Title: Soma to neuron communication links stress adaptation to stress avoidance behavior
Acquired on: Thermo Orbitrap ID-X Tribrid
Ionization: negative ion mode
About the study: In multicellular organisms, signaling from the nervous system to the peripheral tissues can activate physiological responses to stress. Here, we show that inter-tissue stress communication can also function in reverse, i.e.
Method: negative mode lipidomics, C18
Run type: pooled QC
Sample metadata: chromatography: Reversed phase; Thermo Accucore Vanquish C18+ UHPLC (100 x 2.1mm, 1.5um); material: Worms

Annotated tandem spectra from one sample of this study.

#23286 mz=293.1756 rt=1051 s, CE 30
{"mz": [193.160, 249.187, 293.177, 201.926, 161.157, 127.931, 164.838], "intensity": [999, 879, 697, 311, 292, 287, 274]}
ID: Composition C17H25O4-; not identified further.
Peak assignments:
- 293.177 C17H25O4- (precursor)
- 249.187 C16H25O2-
- 193.160 C13H21O-

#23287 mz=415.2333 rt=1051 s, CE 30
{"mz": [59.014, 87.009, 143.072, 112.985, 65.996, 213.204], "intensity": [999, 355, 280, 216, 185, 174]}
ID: Composition C21H35O8-; not identified further.
Peak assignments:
- 143.072 C7H11O3-
- 87.009 C3H3O3-
- 59.014 C2H3O2-

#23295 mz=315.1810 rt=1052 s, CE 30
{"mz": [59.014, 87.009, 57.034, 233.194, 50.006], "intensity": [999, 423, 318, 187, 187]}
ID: Composition C16H27O6-; not identified further.
Peak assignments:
- 87.009 C3H3O3-
- 59.014 C2H3O2-
- 57.034 C3H5O-

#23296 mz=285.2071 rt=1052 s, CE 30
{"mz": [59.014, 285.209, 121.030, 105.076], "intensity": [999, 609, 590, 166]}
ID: Composition C16H29O4-; not identified further.
Peak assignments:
- 285.209 C16H29O4- (precursor)
- 121.030 C7H5O2-
- 59.014 C2H3O2-

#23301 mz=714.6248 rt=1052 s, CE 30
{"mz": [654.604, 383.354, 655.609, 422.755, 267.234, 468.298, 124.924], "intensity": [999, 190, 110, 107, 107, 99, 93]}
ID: Composition C42H84NO7-; not identified further. Class: Sphingolipids.
Peak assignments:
- 654.604 C40H80NO5-
- 383.354 C24H47O3-

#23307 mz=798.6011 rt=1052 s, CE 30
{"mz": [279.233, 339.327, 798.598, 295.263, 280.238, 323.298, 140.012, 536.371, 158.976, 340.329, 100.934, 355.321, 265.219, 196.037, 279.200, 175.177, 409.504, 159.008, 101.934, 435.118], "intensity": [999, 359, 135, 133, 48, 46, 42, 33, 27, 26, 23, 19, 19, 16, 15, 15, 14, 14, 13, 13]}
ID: Level 3: PE 18:2_22:0 | C45H86NO8P | [M-H]-.
Peak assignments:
- 798.598 C45H85NO8P- (precursor)
- 339.327 C22H43O2-
- 295.263 C19H35O2-
- 279.233 C18H31O2-
- 140.012 C2H7NO4P-

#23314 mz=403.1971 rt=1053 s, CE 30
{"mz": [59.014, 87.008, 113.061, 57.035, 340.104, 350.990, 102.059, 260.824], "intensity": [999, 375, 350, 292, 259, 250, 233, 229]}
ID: Composition C19H31O9-; not identified further.
Peak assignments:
- 113.061 C6H9O2-
- 87.008 C3H3O3-
- 59.014 C2H3O2-
- 57.035 C3H5O-

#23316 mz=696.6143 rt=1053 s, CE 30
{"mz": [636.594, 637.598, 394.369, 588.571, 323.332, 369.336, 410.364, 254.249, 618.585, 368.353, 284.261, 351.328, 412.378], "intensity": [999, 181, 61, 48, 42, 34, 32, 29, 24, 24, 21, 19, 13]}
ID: Composition C42H82NO6-; not identified further.
Peak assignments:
- 636.594 C40H78NO4-
- 588.571 C39H74NO2-
- 394.369 C25H48NO2-
- 323.332 C22H43O-

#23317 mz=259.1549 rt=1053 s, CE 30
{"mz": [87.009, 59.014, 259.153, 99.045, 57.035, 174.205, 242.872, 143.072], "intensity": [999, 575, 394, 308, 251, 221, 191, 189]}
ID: Composition C13H23O5-; not identified further.
Peak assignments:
- 259.153 C13H23O5- (precursor)
- 143.072 C7H11O3-
- 99.045 C5H7O2-
- 87.009 C3H3O3-
- 59.014 C2H3O2-
- 57.035 C3H5O-

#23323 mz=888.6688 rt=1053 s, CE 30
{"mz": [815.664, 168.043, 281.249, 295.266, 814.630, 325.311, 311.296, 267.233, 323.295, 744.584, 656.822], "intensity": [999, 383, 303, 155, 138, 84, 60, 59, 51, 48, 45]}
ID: Lipid: PC 39:1 (C47H92NO8P, [M+CH3COO]-).
Peak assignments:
- 325.311 C21H41O2-
- 323.295 C21H39O2-
- 311.296 C20H39O2-
- 281.249 C18H33O2-
- 267.233 C17H31O2-
- 168.043 C4H11NO4P-

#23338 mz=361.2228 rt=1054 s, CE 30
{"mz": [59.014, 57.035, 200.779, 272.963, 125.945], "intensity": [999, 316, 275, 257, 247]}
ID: Composition C18H33O7-; not identified further.
Peak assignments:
- 59.014 C2H3O2-
- 57.035 C3H5O-

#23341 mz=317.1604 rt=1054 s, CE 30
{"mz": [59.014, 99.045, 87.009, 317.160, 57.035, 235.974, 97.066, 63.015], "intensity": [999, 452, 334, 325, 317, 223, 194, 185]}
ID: Composition C15H25O7-; not identified further.
Peak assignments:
- 317.160 C15H25O7- (precursor)
- 99.045 C5H7O2-
- 97.066 C6H9O-
- 87.009 C3H3O3-
- 59.014 C2H3O2-
- 57.035 C3H5O-
